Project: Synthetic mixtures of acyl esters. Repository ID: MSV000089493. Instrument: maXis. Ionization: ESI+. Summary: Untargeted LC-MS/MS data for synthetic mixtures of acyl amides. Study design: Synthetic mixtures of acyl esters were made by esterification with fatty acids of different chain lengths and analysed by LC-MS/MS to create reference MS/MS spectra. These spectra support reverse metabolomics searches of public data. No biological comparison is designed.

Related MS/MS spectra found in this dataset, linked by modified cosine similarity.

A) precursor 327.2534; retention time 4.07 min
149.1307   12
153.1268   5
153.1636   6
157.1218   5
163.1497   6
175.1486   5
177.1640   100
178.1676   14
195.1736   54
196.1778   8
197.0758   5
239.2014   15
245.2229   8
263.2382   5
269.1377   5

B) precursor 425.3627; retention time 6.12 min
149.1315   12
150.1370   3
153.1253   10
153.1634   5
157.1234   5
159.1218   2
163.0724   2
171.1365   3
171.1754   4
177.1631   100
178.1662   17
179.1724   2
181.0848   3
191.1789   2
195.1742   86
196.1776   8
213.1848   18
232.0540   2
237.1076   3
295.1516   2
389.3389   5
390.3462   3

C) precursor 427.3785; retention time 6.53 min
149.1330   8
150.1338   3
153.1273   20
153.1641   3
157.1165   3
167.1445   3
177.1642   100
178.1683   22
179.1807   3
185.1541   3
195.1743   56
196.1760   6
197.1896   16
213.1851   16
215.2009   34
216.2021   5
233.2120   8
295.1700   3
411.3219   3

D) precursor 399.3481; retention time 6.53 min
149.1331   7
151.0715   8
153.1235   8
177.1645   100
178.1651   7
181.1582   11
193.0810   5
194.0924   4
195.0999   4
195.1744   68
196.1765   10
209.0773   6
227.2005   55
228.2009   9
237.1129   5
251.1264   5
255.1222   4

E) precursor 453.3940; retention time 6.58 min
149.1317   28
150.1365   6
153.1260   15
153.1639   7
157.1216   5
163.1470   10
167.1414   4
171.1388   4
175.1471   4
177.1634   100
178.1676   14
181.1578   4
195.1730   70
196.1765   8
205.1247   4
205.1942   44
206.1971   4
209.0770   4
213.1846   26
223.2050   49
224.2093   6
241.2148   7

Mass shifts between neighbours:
E - C: 26.0155 (+C2H2)
C - B: 2.0158 (+H2)
B - A: 98.1093 (+C7H14)
B - D: 26.0146 (+C2H2)

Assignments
C: Fragments: 215.2009 C13H27O2+, 195.1743 C13H23O+, 177.1642 C13H21+. C26H50O4, seen as [M+H]+. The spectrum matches 3-hydroxy tridecanoic acid-C13:0, CCCCCCCCCCCCC(=O)OC(CCCCCCCCCC)CC(=O)O (MSI level 2). The spectrum does not place double bonds or branches.
E: C28H52O4, seen as [M+H]+: *OC(CCCCCCCCCC)CC(=O)O with * = one 15:1 acyl chain. Double-bond position and branching are not determined.
B: Peaks explained: 213.1848 C13H25O2+, 195.1742 C13H23O+, 191.1789 C14H23+, 177.1631 C13H21+, 153.1634 C11H21+, 149.1315 C11H17+. C26H48O4, seen as [M+H]+: *OC(CCCCCCCCCC)CC(=O)O with * = one 13:1 acyl chain. The chain is known only by its carbons and double bonds.
A: *OC(CCC)CC(=O)O with * = one 13:1 acyl chain, C19H34O4, [M+H]+ (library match). The chain is known only by its carbons and double bonds.
D: Level 2: C24H46O4 | [M+H]+ | CCCCCCCCCCCC(CC(=O)O)OC(=O)CCCCCCCCC Chain isomers are possible.
